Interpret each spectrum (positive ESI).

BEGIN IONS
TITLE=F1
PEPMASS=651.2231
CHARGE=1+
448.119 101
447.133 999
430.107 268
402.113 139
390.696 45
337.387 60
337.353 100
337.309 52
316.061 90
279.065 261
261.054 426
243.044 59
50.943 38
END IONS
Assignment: Unassigned. It comes off at 200 s.

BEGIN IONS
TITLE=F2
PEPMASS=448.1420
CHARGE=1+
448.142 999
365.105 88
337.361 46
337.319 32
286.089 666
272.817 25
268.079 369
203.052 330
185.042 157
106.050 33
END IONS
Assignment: Fragment formulas: 286.089 C10H17NNaO7+, 268.079 C10H15NNaO6+. Ion C16H27NNaO12+, likely [M+Na]+ of C16H27NO12; structure open. It comes off at 114 s.

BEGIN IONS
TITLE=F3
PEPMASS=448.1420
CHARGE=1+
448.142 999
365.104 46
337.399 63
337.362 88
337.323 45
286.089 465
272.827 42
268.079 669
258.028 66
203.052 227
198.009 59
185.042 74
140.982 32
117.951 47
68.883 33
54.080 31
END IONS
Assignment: Fragment formulas: 286.089 C10H17NNaO7+, 268.079 C10H15NNaO6+, 203.052 C6H12NaO6+, 185.042 C6H10NaO5+. Ion C16H27NNaO12+, likely [M+Na]+ of C16H27NO12; structure open. Likely class: Organooxygen compounds. It comes off at 137 s.

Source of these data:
Source: Pyrrosia lingua
MS platform: Orbitrap Fusion
This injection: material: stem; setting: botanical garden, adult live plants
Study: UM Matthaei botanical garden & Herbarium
